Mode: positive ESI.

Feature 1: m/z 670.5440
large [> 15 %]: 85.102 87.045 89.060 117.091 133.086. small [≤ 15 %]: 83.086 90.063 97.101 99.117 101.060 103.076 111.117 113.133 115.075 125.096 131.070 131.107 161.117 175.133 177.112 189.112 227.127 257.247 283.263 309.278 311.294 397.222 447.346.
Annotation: Ion C35H76NO10+, likely [M+NH4]+ of C35H72O10; structure open. Class: Organooxygen compounds. (p = 0.94). Eluted at 6.0 min.
Possible structures for C35H72O10 [M+NH4]+ (probability): CCCCCCCCCCCCCCCCCOCCOCCOCCOCCOCCOCCOCCOCCOCCO, p=0.43 | CCCCCCCCCCCCCCCOCCOCCOCCOCCOCCOCCOCCOCCOCCOCC, p=0.05 | other, p=0.52
Peaks: 311.294 C20H39O2+ | 283.263 C18H35O2+ | 257.247 C16H33O2+ | 227.127 C12H19O4+ | 189.112 C9H17O4+ | 175.133 C9H19O3+ | 131.107 C7H15O2+ | 125.096 C8H13O+ | 117.091 C6H13O2+ | 111.117 C8H15+ | 101.060 C5H9O2+ | 99.117 C7H15+ | 97.101 C7H13+ | 87.045 C4H7O2+ | 85.102 C6H13+ | 83.086 C6H11+

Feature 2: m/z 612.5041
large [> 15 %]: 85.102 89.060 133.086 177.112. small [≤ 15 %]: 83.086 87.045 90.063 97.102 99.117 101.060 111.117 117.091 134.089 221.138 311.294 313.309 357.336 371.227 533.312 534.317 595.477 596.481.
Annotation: Ion C32H70NO9+, likely [M+NH4]+ of C32H66O9; structure open. (p = 0.96). Eluted at 6.0 min.
Possible structures for C32H66O9 [M+NH4]+ (probability): CCCCCCCCCCCCCCCCOCCOCCOCCOCCOCCOCCOCCOCCO, p=0.53 | other, p=0.47
Peaks: 595.477 C32H67O9+ (NH3 lost) | 371.227 C16H35O9+ | 313.309 C20H41O2+ | 311.294 C20H39O2+ | 117.091 C6H13O2+ | 101.060 C5H9O2+ | 97.102 C7H13+ | 87.045 C4H7O2+ | 85.102 C6H13+ | 83.086 C6H11+

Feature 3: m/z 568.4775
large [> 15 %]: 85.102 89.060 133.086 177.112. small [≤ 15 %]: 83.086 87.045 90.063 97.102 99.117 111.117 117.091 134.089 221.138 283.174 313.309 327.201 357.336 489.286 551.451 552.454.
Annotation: Level 3: related to the [M+NH4]+ ion of Polidocanol, CCCCCCCCCCCCOCCOCCOCCOCCOCCOCCOCCOCCOCCO, with -O2 (-31.9898 Da). Ion C30H66NO8+, neutral C30H62O8. The scaffold is a hypothesis. Eluted at 6.0 min.
Peaks: 551.451 C30H63O8+ (NH3 lost) | 327.201 C14H31O8+ | 283.174 C12H27O7+ | 117.091 C6H13O2+ | 111.117 C8H15+ | 99.117 C7H15+ | 97.102 C7H13+ | 87.045 C4H7O2+ | 85.102 C6H13+ | 83.086 C6H11+

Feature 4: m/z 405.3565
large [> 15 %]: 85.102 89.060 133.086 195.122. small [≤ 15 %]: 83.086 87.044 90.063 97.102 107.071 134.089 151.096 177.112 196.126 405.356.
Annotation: The ion is C23H49O5+. (p = 1.00). Eluted at 6.2 min.
Peaks: 405.356 C23H49O5+ (precursor) | 195.122 C8H19O5+ | 151.096 C6H15O4+ | 107.071 C4H11O3+ | 87.044 C4H7O2+ | 85.102 C6H13+

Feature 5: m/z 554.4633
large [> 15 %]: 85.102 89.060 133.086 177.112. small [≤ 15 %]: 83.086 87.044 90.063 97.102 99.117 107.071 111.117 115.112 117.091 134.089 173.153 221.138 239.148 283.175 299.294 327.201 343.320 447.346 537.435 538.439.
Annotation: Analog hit: Polidocanol | CCCCCCCCCCCCOCCOCCOCCOCCOCCOCCOCCOCCOCCO | [M+NH4]+ | delta -46.0055 | -CH2O2. Formula C29H60O8, [M+NH4]+. The link is tentative. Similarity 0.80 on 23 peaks. Eluted at 6.3 min.
Peaks: 537.435 C29H61O8+ (NH3 lost) | 327.201 C14H31O8+ | 283.175 C12H27O7+ | 239.148 C10H23O6+ | 117.091 C6H13O2+ | 115.112 C7H15O+ | 111.117 C8H15+ | 107.071 C4H11O3+ | 99.117 C7H15+ | 97.102 C7H13+ | 87.044 C4H7O2+ | 85.102 C6H13+ | 83.086 C6H11+

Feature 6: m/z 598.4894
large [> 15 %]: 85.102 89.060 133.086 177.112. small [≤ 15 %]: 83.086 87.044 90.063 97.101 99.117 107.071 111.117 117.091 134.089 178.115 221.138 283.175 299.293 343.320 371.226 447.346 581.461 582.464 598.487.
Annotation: The ion is C31H68NO9+. (p = 1.00). Eluted at 6.3 min.
Peaks: 598.487 C31H68NO9+ (precursor) | 581.461 C31H65O9+ (NH3 lost) | 371.226 C16H35O9+ | 299.293 C19H39O2+ | 117.091 C6H13O2+ | 97.101 C7H13+ | 87.044 C4H7O2+ | 85.102 C6H13+ | 83.086 C6H11+

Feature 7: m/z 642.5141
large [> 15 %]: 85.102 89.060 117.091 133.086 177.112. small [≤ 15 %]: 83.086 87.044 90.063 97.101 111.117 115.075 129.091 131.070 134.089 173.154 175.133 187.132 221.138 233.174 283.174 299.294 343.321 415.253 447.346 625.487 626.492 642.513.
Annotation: The ion is C33H72NO10+. (p = 0.99). Eluted at 6.4 min.
Peaks: 642.513 C33H72NO10+ (precursor) | 625.487 C33H69O10+ (NH3 lost) | 415.253 C18H39O10+ | 299.294 C19H39O2+ | 177.112 C8H17O4+ | 175.133 C9H19O3+ | 131.070 C6H11O3+ | 117.091 C6H13O2+ | 97.101 C7H13+ | 89.060 C4H9O2+ | 87.044 C4H7O2+ | 85.102 C6H13+ | 83.086 C6H11+

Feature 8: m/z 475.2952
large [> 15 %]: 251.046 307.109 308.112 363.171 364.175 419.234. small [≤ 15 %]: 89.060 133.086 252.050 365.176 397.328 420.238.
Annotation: Ion C28H44O4P+, likely [M+H]+ of C28H43O4P; structure open. Class: Organic phosphoric acids and derivatives. (p = 0.90). Eluted at 6.4 min.
Possible structures for C28H43O4P [M+H]+ (probability): bis(2,4-ditert-butylphenyl) hydrogen phosphate, CC(C)(C)c1ccc(OP(=O)(O)Oc2ccc(C(C)(C)C)cc2C(C)(C)C)c(C(C)(C)C)c1, p=0.30 | bis(2,6-ditert-butylphenyl) hydrogen phosphate, CC(C)(C)c1cccc(C(C)(C)C)c1OP(=O)(O)Oc1c(C(C)(C)C)cccc1C(C)(C)C, p=0.07 | CC(C)(C)CC(C)(C)c1ccc(OP(=O)(O)Oc2ccc(C(C)(C)CC(C)(C)C)cc2)cc1, p=0.04 | bis(3,5-ditert-butylphenyl) hydrogen phosphate, CC(C)(C)c1cc(OP(=O)(O)Oc2cc(C(C)(C)C)cc(C(C)(C)C)c2)cc(C(C)(C)C)c1, p=0.03 | other, p=0.56
Peaks: 419.234 C24H36O4P+ (C4H8 lost) | 363.171 C20H28O4P+ | 307.109 C16H20O4P+ | 251.046 C12H12O4P+

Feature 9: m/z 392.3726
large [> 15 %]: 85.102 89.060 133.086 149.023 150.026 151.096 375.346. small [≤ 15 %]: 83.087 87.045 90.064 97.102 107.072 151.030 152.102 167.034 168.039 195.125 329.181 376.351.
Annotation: Ion C22H50NO4+, likely [M+NH4]+ of C22H46O4; structure open. (p = 0.92). Eluted at 6.5 min.
Possible structures for C22H46O4 [M+NH4]+ (probability): 2-[2-(2-hexadecoxyethoxy)ethoxy]ethanol, CCCCCCCCCCCCCCCCOCCOCCOCCO, p=0.52 | 2-[2-[2-(2-hexyldecoxy)ethoxy]ethoxy]ethanol, CCCCCCCCC(CCCCCC)COCCOCCOCCO, p=0.04 | CC(C)CCCCCCCCCCCCCOCCOCCOCCO (in silico), p=0.03 | other, p=0.41
Peaks: 375.346 C22H47O4+ (NH3 lost) | 151.096 C6H15O4+ | 85.102 C6H13+

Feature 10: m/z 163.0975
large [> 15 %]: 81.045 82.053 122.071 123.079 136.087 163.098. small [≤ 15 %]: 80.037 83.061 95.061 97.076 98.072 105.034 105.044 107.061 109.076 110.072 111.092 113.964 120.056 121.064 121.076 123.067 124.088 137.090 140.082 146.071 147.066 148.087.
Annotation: The ion is C8H11N4+. (p = 1.00). Eluted at 6.6 min.
Peaks: 163.098 C8H11N4+ (precursor) | 146.071 C8H8N3+ (NH3 lost) | 136.087 C7H10N3+ (HCN lost) | 124.088 C6H10N3+ (C2HN lost) | 123.079 C6H9N3+• | 123.067 C5H7N4+ (C3H4 lost) | 122.071 C6H8N3+ (C2H3N lost) | 121.076 C7H9N2+ (CH2N2 lost) | 120.056 C6H6N3+ (C2H5N lost) | 97.076 C5H9N2+ (C3H2N2 lost) | 95.061 C5H7N2+ (C3H4N2 lost) | 83.061 C4H7N2+ (C4H4N2 lost) | 81.045 C4H5N2+ (C4H6N2 lost)

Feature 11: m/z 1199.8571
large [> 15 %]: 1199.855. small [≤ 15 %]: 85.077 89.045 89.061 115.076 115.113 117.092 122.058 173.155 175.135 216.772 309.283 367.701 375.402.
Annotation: Unassigned. Eluted at 6.7 min.

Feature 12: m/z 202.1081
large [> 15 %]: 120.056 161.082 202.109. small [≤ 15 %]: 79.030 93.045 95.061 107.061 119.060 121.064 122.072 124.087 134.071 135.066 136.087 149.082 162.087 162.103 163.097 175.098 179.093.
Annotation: The ion is C10H12N5+. (p = 0.99). Eluted at 6.7 min.
Peaks: 202.109 C10H12N5+ (precursor) | 175.098 C9H11N4+ (HCN lost) | 163.097 C8H11N4+ (C2HN lost) | 161.082 C8H9N4+ (C2H3N lost) | 134.071 C7H8N3+ (C3H4N2 lost) | 120.056 C6H6N3+ (C4H6N2 lost) | 93.045 C5H5N2+ | 79.030 C4H3N2+

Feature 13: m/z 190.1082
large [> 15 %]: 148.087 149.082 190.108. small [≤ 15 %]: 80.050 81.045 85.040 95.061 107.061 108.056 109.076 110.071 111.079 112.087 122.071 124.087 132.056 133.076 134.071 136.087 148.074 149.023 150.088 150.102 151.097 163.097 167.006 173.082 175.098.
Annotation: The ion is C9H12N5+. (p = 0.97). Eluted at 6.8 min.
Peaks: 190.108 C9H12N5+ (precursor) | 173.082 C9H9N4+ (NH3 lost) | 163.097 C8H11N4+ (HCN lost) | 151.097 C7H11N4+ (C2HN lost) | 150.102 C8H12N3+ (CN2 lost) | 149.082 C7H9N4+ (C2H3N lost) | 148.087 C8H10N3+ (CH2N2 lost) | 124.087 C6H10N3+ (C3H2N2 lost) | 122.071 C6H8N3+ (C3H4N2 lost) | 110.071 C5H8N3+ (C4H4N2 lost) | 109.076 C6H9N2+ (C3H3N3 lost) | 108.056 C5H6N3+ (C4H6N2 lost) | 107.061 C6H7N2+ (C3H5N3 lost) | 81.045 C4H5N2+ | 80.050 C5H6N+

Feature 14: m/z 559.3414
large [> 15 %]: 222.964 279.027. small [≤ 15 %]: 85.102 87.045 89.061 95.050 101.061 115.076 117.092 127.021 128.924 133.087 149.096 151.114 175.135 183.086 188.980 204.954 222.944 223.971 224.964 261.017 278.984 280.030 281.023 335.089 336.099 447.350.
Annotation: Unassigned. Eluted at 7.1 min.

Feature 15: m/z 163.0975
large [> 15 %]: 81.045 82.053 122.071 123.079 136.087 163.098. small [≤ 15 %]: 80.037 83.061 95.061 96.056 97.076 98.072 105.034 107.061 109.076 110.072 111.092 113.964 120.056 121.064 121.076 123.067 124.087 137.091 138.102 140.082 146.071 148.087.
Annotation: The ion is C8H11N4+. (p = 1.00). Eluted at 7.2 min.
Peaks: 163.098 C8H11N4+ (precursor) | 146.071 C8H8N3+ (NH3 lost) | 136.087 C7H10N3+ (HCN lost) | 124.087 C6H10N3+ (C2HN lost) | 123.079 C6H9N3+• | 123.067 C5H7N4+ (C3H4 lost) | 122.071 C6H8N3+ (C2H3N lost) | 121.076 C7H9N2+ (CH2N2 lost) | 120.056 C6H6N3+ (C2H5N lost) | 107.061 C6H7N2+ (C2H4N2 lost) | 98.072 C4H8N3+ (C4H3N lost) | 97.076 C5H9N2+ (C3H2N2 lost) | 95.061 C5H7N2+ (C3H4N2 lost) | 83.061 C4H7N2+ (C4H4N2 lost) | 81.045 C4H5N2+ (C4H6N2 lost)

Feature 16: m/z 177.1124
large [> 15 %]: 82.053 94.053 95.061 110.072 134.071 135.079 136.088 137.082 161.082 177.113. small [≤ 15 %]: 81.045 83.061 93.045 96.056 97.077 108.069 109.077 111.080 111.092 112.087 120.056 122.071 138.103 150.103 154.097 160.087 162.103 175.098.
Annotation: The ion is C9H13N4+. (p = 0.99). Eluted at 7.2 min.
Peaks: 177.113 C9H13N4+ (precursor) | 161.082 C8H9N4+ (CH4 lost) | 160.087 C9H10N3+ (NH3 lost) | 150.103 C8H12N3+ (HCN lost) | 138.103 C7H12N3+ (C2HN lost) | 137.082 C6H9N4+ (C3H4 lost) | 136.088 C7H10N3+ (C2H3N lost) | 135.079 C7H9N3+• | 134.071 C7H8N3+ (C2H5N lost) | 122.071 C6H8N3+ (C3H5N lost) | 120.056 C6H6N3+ (C3H7N lost) | 112.087 C5H10N3+ (C4H3N lost) | 111.092 C6H11N2+ (C3H2N2 lost) | 110.072 C5H8N3+ (C4H5N lost) | 109.077 C6H9N2+ (C3H4N2 lost) | 97.077 C5H9N2+ (C4H4N2 lost) | 96.056 C4H6N3+ (C5H7N lost) | 95.061 C5H7N2+ (C4H6N2 lost) | 94.053 C5H6N2+• | 93.045 C5H5N2+ (C4H8N2 lost) | 83.061 C4H7N2+ (C5H6N2 lost) | 81.045 C4H5N2+ (C5H8N2 lost)

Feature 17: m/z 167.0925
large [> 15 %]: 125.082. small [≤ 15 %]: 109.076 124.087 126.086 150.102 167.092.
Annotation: Ion C7H11N4O+, likely [M+H]+ of C7H10N4O; structure open. (p = 0.95). Eluted at 7.3 min.
Possible structures for C7H10N4O [M+H]+ (probability): CC(=O)Nc1nc(C)nc(C)n1 (in silico), p=0.06 | CC(=O)Nc1nnc(C)c(C)n1 (in silico), p=0.05 | N-[6-(methylamino)pyrimidin-4-yl]acetamide, CNc1cc(NC(C)=O)ncn1, p=0.04 | other, p=0.85
Peaks: 167.092 C7H11N4O+ (precursor) | 125.082 C5H9N4+ (C2H2O lost) | 124.087 C6H10N3+ (HNCO lost)

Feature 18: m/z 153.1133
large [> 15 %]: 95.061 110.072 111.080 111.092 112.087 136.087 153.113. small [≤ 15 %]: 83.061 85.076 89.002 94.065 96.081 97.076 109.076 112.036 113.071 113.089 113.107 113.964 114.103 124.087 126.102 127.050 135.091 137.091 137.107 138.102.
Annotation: The ion is C7H13N4+. (p = 1.00). Eluted at 7.4 min.
Peaks: 153.113 C7H13N4+ (precursor) | 136.087 C7H10N3+ (NH3 lost) | 114.103 C5H12N3+ (C2HN lost) | 113.107 C6H13N2+ (CN2 lost) | 112.087 C5H10N3+ (C2H3N lost) | 111.092 C6H11N2+ (CH2N2 lost) | 110.072 C5H8N3+ (C2H5N lost) | 109.076 C6H9N2+ (CH4N2 lost) | 97.076 C5H9N2+ (C2H4N2 lost) | 95.061 C5H7N2+ (C2H6N2 lost) | 85.076 C4H9N2+ (C3H4N2 lost) | 83.061 C4H7N2+ (C3H6N2 lost)

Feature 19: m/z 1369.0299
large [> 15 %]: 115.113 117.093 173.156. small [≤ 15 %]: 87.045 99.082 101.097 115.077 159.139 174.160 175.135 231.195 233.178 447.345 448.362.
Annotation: No confident match or formula. Eluted at 7.4 min.

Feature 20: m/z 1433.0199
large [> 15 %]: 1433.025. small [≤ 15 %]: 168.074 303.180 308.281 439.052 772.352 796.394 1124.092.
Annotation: No annotation. Eluted at 7.5 min.

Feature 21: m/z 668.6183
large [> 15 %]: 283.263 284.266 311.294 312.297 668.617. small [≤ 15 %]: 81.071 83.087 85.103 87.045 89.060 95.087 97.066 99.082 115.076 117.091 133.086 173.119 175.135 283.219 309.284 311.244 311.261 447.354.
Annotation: Tentative composition C41H82NO5+. Eluted at 7.5 min.
Peaks: 668.617 C41H82NO5+ (precursor) | 311.294 C20H39O2+ | 283.263 C18H35O2+ | 117.091 C6H13O2+ | 115.076 C6H11O2+ | 87.045 C4H7O2+

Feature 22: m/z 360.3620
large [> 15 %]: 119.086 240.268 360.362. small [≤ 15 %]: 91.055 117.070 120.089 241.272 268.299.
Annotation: The ion is C25H46N+. Class: Benzene and substituted derivatives. (p = 1.00). Eluted at 7.6 min.
Peaks: 360.362 C25H46N+ (precursor) | 268.299 C18H38N+ (C7H8 lost) | 240.268 C16H34N+ | 119.086 C9H11+ | 91.055 C7H7+

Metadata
Source given for the study: environmental samples
Acquired on: Q Exactive
Material: surface swab
Extract: 50% ethanol swab
Setting: roommates apartment
Data set: MS Human Habitat Group 4
MassIVE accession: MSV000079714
